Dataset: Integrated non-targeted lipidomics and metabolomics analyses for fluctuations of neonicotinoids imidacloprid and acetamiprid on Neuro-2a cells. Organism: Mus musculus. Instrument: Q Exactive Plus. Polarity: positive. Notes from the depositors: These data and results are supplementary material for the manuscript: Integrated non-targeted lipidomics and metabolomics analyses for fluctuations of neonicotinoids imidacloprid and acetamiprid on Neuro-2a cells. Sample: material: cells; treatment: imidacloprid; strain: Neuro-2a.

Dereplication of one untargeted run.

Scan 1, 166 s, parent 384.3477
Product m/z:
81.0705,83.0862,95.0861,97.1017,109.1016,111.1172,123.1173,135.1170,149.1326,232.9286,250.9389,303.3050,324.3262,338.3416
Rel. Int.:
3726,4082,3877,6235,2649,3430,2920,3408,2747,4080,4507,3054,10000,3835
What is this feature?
Composition C23H46NO3+; not identified further. Confidence 0.99.
Fragment ions: 338.3416 C22H44NO+ (CH2O2 lost) | 324.3262 C21H42NO+ (C2H4O2 lost) | 303.3050 C22H39+ (CH7NO3 lost) | 149.1326 C11H17+ | 135.1170 C10H15+ | 111.1172 C8H15+ | 109.1016 C8H13+ | 97.1017 C7H13+ | 95.0861 C7H11+ | 83.0862 C6H11+ | 81.0705 C6H9+

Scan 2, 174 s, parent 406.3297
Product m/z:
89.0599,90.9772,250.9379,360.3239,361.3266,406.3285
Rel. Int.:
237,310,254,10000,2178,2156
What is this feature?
Composition C23H45NNaO3+; not identified further. This ion alone may not settle the call. Confidence 0.97.
Fragment ions: 406.3285 C23H45NNaO3+ precursor | 360.3239 C22H43NNaO+ (CH2O2 lost)

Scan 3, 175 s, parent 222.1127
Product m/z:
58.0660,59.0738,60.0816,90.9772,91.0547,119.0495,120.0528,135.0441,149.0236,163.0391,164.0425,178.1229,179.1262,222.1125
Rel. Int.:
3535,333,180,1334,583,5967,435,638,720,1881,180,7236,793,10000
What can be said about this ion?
Composition C12H16NO3+; not identified further. Confidence 1.00.
Fragment ions: 222.1125 C12H16NO3+ precursor | 178.1229 C11H16NO+ (CO2 lost) | 163.0391 C9H7O3+ (C3H9N lost) | 149.0236 C8H5O3+ (C4H11N lost) | 135.0441 C8H7O2+ (C4H9NO lost) | 119.0495 C8H7O+ | 91.0547 C7H7+ | 58.0660 C3H8N+
Candidates for C12H16NO3 [M]+, with the chance of each: C[N+](C)(C)CC(=O)c1ccc(C(=O)O)cc1 (in silico): 0.09 | C[N+](C)(C)C(C(=O)O)C(=O)c1ccccc1 (in silico): 0.07 | something else: 0.84

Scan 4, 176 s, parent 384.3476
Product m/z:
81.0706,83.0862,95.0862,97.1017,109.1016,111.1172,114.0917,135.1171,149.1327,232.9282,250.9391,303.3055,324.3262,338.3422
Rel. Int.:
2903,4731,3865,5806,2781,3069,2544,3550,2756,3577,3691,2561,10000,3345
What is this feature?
Composition C23H46NO3+; not identified further. Confidence 0.99.
Fragment ions: 338.3422 C22H44NO+ (CH2O2 lost) | 324.3262 C21H42NO+ (C2H4O2 lost) | 303.3055 C22H39+ (CH7NO3 lost) | 149.1327 C11H17+ | 135.1171 C10H15+ | 114.0917 C6H12NO+ | 111.1172 C8H15+ | 109.1016 C8H13+ | 97.1017 C7H13+ | 95.0862 C7H11+ | 83.0862 C6H11+ | 81.0706 C6H9+

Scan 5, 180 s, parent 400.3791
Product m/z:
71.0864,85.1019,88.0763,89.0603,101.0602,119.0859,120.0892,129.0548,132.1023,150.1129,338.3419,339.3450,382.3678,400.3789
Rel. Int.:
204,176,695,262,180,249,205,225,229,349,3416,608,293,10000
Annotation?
Composition C24H50NO3+; not identified further. Confidence 0.96.
Fragment ions: 400.3789 C24H50NO3+ precursor | 382.3678 C24H48NO2+ (H2O lost) | 338.3419 C22H44NO+ (C2H6O2 lost) | 150.1129 C6H16NO3+ | 132.1023 C6H14NO2+ | 129.0548 C6H9O3+ | 119.0859 C9H11+ | 101.0602 C5H9O2+ | 88.0763 C4H10NO+ | 85.1019 C6H13+ | 71.0864 C5H11+

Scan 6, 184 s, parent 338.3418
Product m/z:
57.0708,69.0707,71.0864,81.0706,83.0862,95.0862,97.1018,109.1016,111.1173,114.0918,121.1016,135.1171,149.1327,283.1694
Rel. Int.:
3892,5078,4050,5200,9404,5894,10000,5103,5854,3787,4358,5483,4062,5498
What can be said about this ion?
Composition C22H44NO+; not identified further. Likely class: Fatty Acyls. Confidence 0.98.
Fragment ions: 149.1327 C11H17+ | 135.1171 C10H15+ | 121.1016 C9H13+ | 114.0918 C6H12NO+ | 111.1173 C8H15+ | 109.1016 C8H13+ | 97.1018 C7H13+ | 95.0862 C7H11+ | 83.0862 C6H11+ | 81.0706 C6H9+ | 71.0864 C5H11+ | 69.0707 C5H9+ | 57.0708 C4H9+

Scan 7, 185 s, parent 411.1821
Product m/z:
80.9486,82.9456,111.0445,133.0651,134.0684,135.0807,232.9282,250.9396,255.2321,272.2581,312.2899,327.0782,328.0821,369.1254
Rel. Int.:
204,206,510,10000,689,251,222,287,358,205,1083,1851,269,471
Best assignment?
No annotation.

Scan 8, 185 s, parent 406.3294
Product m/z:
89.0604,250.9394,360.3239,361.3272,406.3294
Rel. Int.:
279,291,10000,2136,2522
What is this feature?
Composition C23H45NNaO3+; not identified further. This ion alone may not settle the call. Confidence 0.97.
Fragment ions: 406.3294 C23H45NNaO3+ precursor | 360.3239 C22H43NNaO+ (CH2O2 lost)

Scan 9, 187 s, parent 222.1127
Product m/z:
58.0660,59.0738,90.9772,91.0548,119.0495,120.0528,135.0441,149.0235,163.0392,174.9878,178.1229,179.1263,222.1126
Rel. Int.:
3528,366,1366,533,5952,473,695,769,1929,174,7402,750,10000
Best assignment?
Composition C12H16NO3+; not identified further. Confidence 1.00.
Fragment ions: 222.1126 C12H16NO3+ precursor | 178.1229 C11H16NO+ (CO2 lost) | 163.0392 C9H7O3+ (C3H9N lost) | 149.0235 C8H5O3+ (C4H11N lost) | 135.0441 C8H7O2+ (C4H9NO lost) | 119.0495 C8H7O+ | 91.0548 C7H7+ | 58.0660 C3H8N+
Candidates for C12H16NO3 [M]+, with the chance of each: C[N+](C)(C)CC(=O)c1ccc(C(=O)O)cc1 (in silico): 0.09 | C[N+](C)(C)C(C(=O)O)C(=O)c1ccccc1 (in silico): 0.07 | something else: 0.84

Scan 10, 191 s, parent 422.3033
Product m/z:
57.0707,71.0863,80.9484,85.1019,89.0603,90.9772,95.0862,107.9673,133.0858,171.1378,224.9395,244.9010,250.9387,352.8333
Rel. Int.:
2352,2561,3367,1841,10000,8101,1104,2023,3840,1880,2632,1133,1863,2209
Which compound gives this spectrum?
Composition C23H45KNO3+; not identified further. This ion alone may not settle the call. Confidence 0.93.
Fragment ions: 171.1378 C10H19O2+ | 95.0862 C7H11+ | 85.1019 C6H13+ | 71.0863 C5H11+ | 57.0707 C4H9+

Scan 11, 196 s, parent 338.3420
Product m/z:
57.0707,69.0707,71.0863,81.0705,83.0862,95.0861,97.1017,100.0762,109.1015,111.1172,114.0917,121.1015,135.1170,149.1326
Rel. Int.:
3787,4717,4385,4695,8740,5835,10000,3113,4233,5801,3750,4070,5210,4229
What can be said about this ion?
Composition C22H44NO+; not identified further. Likely class: Fatty Acyls. Confidence 1.00.
Fragment ions: 149.1326 C11H17+ | 135.1170 C10H15+ | 121.1015 C9H13+ | 114.0917 C6H12NO+ | 111.1172 C8H15+ | 109.1015 C8H13+ | 100.0762 C5H10NO+ | 97.1017 C7H13+ | 95.0861 C7H11+ | 83.0862 C6H11+ | 81.0705 C6H9+ | 71.0863 C5H11+ | 69.0707 C5H9+ | 57.0707 C4H9+

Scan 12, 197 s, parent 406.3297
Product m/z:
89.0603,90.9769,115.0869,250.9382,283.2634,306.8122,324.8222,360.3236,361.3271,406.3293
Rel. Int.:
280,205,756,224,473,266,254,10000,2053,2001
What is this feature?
Composition C23H45NNaO3+; not identified further. This ion alone may not settle the call. Confidence 0.97.
Fragment ions: 406.3293 C23H45NNaO3+ precursor | 360.3236 C22H43NNaO+ (CH2O2 lost) | 283.2634 C18H35O2+

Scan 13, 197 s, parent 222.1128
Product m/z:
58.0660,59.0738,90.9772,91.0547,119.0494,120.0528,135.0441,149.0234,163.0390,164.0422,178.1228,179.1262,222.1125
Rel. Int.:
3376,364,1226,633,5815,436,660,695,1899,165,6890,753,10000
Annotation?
Composition C12H16NO3+; not identified further. Confidence 1.00.
Fragment ions: 222.1125 C12H16NO3+ precursor | 178.1228 C11H16NO+ (CO2 lost) | 163.0390 C9H7O3+ (C3H9N lost) | 149.0234 C8H5O3+ (C4H11N lost) | 135.0441 C8H7O2+ (C4H9NO lost) | 119.0494 C8H7O+ | 91.0547 C7H7+ | 58.0660 C3H8N+
Candidates for C12H16NO3 [M]+, with the chance of each: C[N+](C)(C)CC(=O)c1ccc(C(=O)O)cc1 (in silico): 0.09 | C[N+](C)(C)C(C(=O)O)C(=O)c1ccccc1 (in silico): 0.07 | something else: 0.84

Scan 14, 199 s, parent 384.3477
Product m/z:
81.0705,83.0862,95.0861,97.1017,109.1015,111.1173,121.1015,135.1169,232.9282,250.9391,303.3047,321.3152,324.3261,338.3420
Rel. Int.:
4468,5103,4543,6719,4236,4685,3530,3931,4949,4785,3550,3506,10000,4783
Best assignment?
Composition C23H46NO3+; not identified further. Confidence 0.99.
Fragment ions: 338.3420 C22H44NO+ (CH2O2 lost) | 324.3261 C21H42NO+ (C2H4O2 lost) | 321.3152 C22H41O+ (CH5NO2 lost) | 303.3047 C22H39+ (CH7NO3 lost) | 135.1169 C10H15+ | 121.1015 C9H13+ | 111.1173 C8H15+ | 109.1015 C8H13+ | 97.1017 C7H13+ | 95.0861 C7H11+ | 83.0862 C6H11+ | 81.0705 C6H9+

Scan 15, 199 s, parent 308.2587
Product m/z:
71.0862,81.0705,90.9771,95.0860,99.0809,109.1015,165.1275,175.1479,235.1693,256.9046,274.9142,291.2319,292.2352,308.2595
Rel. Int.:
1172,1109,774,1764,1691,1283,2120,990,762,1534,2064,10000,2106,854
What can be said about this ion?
Composition C19H34NO2+; not identified further. Confidence 0.97.
Fragment ions: 308.2595 C19H34NO2+ precursor | 291.2319 C19H31O2+ (NH3 lost) | 235.1693 C15H23O2+ (C4H11N lost) | 175.1479 C13H19+ | 165.1275 C11H17O+ | 109.1015 C8H13+ | 99.0809 C6H11O+ | 95.0860 C7H11+ | 81.0705 C6H9+ | 71.0862 C5H11+

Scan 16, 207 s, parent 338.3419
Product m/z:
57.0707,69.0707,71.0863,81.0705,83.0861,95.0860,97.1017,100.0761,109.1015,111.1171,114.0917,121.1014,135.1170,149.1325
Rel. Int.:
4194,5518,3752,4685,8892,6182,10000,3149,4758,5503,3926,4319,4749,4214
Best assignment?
Composition C22H44NO+; not identified further. Likely class: Fatty Acyls. Confidence 1.00.
Fragment ions: 149.1325 C11H17+ | 135.1170 C10H15+ | 121.1014 C9H13+ | 114.0917 C6H12NO+ | 111.1171 C8H15+ | 109.1015 C8H13+ | 100.0761 C5H10NO+ | 97.1017 C7H13+ | 95.0860 C7H11+ | 83.0861 C6H11+ | 81.0705 C6H9+ | 71.0863 C5H11+ | 69.0707 C5H9+ | 57.0707 C4H9+

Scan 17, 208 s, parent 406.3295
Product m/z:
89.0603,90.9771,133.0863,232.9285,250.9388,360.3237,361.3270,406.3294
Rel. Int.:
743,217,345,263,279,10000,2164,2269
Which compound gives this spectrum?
Composition C23H45NNaO3+; not identified further. This ion alone may not settle the call. Confidence 0.97.
Fragment ions: 406.3294 C23H45NNaO3+ precursor | 360.3237 C22H43NNaO+ (CH2O2 lost)

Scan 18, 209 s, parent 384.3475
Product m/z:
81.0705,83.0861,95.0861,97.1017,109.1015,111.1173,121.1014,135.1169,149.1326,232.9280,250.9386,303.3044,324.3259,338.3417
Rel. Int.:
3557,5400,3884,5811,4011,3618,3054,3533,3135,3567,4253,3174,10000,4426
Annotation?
Composition C23H46NO3+; not identified further. Confidence 0.99.
Fragment ions: 338.3417 C22H44NO+ (CH2O2 lost) | 324.3259 C21H42NO+ (C2H4O2 lost) | 303.3044 C22H39+ (CH7NO3 lost) | 149.1326 C11H17+ | 135.1169 C10H15+ | 121.1014 C9H13+ | 111.1173 C8H15+ | 109.1015 C8H13+ | 97.1017 C7H13+ | 95.0861 C7H11+ | 83.0861 C6H11+ | 81.0705 C6H9+

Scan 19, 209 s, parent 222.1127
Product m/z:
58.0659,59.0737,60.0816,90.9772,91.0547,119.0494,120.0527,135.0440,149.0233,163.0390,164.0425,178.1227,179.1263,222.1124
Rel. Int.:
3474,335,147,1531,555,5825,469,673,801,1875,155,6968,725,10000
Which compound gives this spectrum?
Composition C12H16NO3+; not identified further. Confidence 1.00.
Fragment ions: 222.1124 C12H16NO3+ precursor | 178.1227 C11H16NO+ (CO2 lost) | 163.0390 C9H7O3+ (C3H9N lost) | 149.0233 C8H5O3+ (C4H11N lost) | 135.0440 C8H7O2+ (C4H9NO lost) | 119.0494 C8H7O+ | 91.0547 C7H7+ | 58.0659 C3H8N+
Candidates for C12H16NO3 [M]+, with the chance of each: C[N+](C)(C)CC(=O)c1ccc(C(=O)O)cc1 (in silico): 0.09 | C[N+](C)(C)C(C(=O)O)C(=O)c1ccccc1 (in silico): 0.07 | something else: 0.84

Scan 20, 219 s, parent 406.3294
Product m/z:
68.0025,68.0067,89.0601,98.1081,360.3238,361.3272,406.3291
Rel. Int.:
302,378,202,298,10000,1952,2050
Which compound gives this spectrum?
Composition C23H45NNaO3+; not identified further. This ion alone may not settle the call. Confidence 0.91.
Fragment ions: 406.3291 C23H45NNaO3+ precursor | 360.3238 C22H43NNaO+ (CH2O2 lost)
